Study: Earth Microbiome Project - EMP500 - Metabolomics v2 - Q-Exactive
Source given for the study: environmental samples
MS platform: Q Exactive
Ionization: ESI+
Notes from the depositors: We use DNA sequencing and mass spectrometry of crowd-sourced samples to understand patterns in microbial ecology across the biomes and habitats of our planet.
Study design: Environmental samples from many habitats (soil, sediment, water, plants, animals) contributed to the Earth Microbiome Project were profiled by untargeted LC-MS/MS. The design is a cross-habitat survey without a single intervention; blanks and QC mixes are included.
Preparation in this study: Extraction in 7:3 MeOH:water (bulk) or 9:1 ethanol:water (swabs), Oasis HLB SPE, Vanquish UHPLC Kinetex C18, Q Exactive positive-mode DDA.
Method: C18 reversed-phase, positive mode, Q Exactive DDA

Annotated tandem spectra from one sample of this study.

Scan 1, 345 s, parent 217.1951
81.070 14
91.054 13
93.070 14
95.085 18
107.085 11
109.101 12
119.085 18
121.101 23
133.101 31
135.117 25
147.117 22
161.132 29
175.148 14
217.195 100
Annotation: The ion is C16H25+.

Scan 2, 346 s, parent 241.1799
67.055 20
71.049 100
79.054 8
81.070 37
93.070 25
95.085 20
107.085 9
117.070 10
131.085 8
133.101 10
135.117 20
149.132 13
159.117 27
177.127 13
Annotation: Main product ions: 159.117 C12H15+, 95.085 C7H11+, 93.070 C7H9+, 81.070 C6H9+, 71.049 C4H7O+, 67.055 C5H7+. Ion C14H25O3+, likely [M+H]+ of C14H24O3; structure open.
Candidates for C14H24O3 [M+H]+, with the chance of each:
- methyl 12-methoxydodeca-9,11-dienoate, COC=CC=CCCCCCCCC(=O)OC (21%)
- something else (79%)

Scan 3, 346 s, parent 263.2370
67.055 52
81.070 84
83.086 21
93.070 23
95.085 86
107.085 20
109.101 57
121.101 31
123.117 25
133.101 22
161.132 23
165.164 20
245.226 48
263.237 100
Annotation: The ion is C18H31O+.

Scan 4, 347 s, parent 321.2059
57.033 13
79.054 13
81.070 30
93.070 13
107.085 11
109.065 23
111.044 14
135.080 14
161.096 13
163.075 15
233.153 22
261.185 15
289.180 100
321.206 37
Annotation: Fragment formulas: 289.180 C18H25O3+, 233.153 C15H21O2+, 109.065 C7H9O+, 81.070 C6H9+. The ion is C19H29O4+.
Candidates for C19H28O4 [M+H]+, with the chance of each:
- CCC(=O)C=CC1=C(CCCCCCCC(=O)OC)C(=O)CC1 (11%)
- CCC1=C(C=CC(=O)CCCCCCCC(=O)OC)CCC1=O (8%)
- something else (81%)

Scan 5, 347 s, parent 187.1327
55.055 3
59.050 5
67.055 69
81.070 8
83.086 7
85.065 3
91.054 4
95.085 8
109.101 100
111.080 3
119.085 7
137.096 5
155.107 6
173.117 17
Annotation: Assigned ions: 173.117 C9H17O3+, 109.101 C8H13+, 81.070 C6H9+, 67.055 C5H7+. The ion is C10H19O3+.

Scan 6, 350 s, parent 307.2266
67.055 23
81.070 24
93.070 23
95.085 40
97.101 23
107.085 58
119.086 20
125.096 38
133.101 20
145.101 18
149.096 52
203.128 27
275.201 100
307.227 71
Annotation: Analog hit: FA 18:2;O3 | [M+H-2H2O]+ | delta +14.0157 | +CH2. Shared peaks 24, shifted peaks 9. That gives C19H31O3+. Likely change: one more CH2 (methylated form or homolog). The link is tentative.

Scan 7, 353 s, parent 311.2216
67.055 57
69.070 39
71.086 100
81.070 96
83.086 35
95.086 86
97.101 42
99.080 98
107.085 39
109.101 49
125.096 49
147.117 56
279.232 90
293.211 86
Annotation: Main product ions: 99.080 C6H11O+, 71.086 C5H11+. The ion is C18H31O4+.

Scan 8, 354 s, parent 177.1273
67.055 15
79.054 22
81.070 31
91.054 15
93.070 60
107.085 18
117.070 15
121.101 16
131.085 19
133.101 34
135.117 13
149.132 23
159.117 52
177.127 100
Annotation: Main product ions: 159.117 C12H15+, 93.070 C7H9+, 81.070 C6H9+. The ion is C12H17O+.

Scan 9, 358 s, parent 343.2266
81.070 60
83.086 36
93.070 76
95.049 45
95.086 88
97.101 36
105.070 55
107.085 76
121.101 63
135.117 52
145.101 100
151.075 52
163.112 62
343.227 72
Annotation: The ion is C22H31O3+.

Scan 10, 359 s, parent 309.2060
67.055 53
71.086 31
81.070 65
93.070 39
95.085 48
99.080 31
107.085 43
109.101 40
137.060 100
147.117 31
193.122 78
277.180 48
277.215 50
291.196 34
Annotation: Main product ions: 193.122 C12H17O2+, 137.060 C8H9O2+, 81.070 C6H9+. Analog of FA 18:3;O; mass difference +13.9793, +O -H2. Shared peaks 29, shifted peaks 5. That gives C18H28O4 ([M+H]+). The scaffold is a hypothesis.

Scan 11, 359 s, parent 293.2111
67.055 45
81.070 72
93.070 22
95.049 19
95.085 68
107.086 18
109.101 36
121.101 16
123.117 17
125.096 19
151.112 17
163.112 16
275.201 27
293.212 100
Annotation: The ion is C18H29O3+. Possibly formed in the source.

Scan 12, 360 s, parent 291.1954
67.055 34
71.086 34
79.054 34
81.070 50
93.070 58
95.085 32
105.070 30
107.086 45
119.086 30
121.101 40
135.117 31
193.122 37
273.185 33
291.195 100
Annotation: Assigned ions: 107.086 C8H11+, 93.070 C7H9+, 81.070 C6H9+. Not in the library, but it fragments like FA 18:4 offset by +13.9793 = +O -H2. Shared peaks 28, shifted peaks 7. Formula C18H26O3, [M+H]+. Suggests CH2 oxidized to a carbonyl. The link is tentative. Co-elutes with 10, which gives this ion as a fragment: possibly formed in the source.

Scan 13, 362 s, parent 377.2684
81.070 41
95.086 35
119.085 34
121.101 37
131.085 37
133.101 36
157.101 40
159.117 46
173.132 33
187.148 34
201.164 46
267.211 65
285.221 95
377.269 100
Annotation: Main product ions: 285.221 C20H29O+, 267.211 C20H27+. The ion is C23H37O4+.

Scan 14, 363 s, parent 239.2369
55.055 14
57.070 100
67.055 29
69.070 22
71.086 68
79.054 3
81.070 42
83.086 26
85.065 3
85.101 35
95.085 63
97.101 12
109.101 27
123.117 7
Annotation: The ion is C16H31O+.

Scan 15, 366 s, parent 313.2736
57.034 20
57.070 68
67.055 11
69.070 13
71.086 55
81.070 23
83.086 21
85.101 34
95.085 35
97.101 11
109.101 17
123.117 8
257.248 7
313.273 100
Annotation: The ion is C19H37O3+.

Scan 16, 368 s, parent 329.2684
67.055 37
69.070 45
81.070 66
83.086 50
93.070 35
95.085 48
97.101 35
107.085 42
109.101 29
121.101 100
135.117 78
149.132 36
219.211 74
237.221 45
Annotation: Peaks explained: 219.211 C16H27+, 95.085 C7H11+, 83.086 C6H11+, 81.070 C6H9+. Ion C19H37O4+, likely [M+H]+ of C19H36O4; structure open.

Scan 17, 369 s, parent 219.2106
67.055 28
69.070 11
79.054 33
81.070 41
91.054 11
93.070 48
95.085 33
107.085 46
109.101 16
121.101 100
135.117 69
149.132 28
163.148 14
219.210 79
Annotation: The ion is C16H27+. Possibly formed in the source.

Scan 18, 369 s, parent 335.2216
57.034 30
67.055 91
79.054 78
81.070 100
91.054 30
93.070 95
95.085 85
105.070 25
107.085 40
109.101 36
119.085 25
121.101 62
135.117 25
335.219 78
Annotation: No annotation.

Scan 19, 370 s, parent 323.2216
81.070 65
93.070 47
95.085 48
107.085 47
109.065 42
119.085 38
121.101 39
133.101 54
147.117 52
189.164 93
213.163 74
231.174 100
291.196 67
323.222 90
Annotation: Peaks explained: 291.196 C18H27O3+, 231.174 C16H23O+, 213.163 C16H21+, 189.164 C14H21+, 95.085 C7H11+, 81.070 C6H9+. The ion is C19H31O4+.

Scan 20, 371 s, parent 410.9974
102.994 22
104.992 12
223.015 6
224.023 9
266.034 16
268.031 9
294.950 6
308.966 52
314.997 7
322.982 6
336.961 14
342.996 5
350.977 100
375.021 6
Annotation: No confident match or formula.

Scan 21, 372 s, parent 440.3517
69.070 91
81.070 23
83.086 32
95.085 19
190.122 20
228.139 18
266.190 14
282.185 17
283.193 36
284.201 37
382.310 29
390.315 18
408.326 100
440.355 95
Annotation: No confident match or formula.

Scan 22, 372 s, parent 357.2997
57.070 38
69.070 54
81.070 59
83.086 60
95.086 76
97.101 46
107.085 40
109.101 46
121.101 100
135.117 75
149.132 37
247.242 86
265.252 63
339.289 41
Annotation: Fragment formulas: 265.252 C18H33O+, 247.242 C18H31+, 95.086 C7H11+. Lipid MG 18:1 (C21H40O4, [M+H]+); chains and positions are not fixed.

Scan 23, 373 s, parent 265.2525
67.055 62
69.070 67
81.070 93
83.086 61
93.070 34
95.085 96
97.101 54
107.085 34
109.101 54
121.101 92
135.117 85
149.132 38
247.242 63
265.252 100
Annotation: The ion is C18H33O+.

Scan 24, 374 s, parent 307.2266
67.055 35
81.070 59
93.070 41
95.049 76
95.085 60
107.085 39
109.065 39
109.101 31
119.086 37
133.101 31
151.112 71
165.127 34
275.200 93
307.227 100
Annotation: Main product ions: 275.200 C18H27O2+, 151.112 C10H15O+, 95.049 C6H7O+. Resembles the [M+H-H2O]+ spectrum of FA 18:3;O2 (m/z 293.2111); the precursor differs by +CH2. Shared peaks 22, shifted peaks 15. Ion formula C19H31O3+. Suggests one more CH2 (methylated form or homolog). The scaffold is a hypothesis.

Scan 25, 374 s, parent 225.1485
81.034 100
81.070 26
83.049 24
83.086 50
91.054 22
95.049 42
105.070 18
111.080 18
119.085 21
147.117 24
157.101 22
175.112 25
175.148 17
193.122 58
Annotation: The ion is C13H21O3+.

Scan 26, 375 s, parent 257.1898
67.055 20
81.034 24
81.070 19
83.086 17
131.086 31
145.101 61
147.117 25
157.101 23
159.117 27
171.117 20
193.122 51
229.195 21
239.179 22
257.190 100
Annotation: The ion is C18H25O+.

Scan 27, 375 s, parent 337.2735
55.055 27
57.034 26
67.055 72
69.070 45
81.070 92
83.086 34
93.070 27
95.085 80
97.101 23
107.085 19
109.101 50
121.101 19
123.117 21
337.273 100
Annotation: The ion is C21H37O3+.

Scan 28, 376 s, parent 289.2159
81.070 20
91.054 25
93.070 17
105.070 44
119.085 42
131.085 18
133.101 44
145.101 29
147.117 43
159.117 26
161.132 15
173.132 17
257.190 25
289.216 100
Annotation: Peaks explained: 145.101 C11H13+, 119.085 C9H11+, 105.070 C8H9+. The ion is C19H29O2+.

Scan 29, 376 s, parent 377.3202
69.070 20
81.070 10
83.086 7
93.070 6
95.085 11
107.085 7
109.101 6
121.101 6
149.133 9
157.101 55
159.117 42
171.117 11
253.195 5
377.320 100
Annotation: The ion is C28H41+.
Candidates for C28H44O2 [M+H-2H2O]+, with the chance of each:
- CC1=C(C=CC2=CCCC3(C)C2CCC3C(C)C=CC(C)C(C)C)CC(O)CC1O (6%)
- CC(C)C(C)C=CC(C)C1CCC2C3=C(CCC21C)C1(C)CCC(O)CC1(O)C=C3 (in silico) (5%)
- something else (89%)

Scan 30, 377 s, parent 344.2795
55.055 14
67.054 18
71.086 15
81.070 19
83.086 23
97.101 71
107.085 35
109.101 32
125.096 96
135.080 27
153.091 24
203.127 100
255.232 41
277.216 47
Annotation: Main product ions: 203.127 C10H19O4+, 125.096 C8H13O+. The ion is C19H38NO4+. Class: Fatty Acyls.
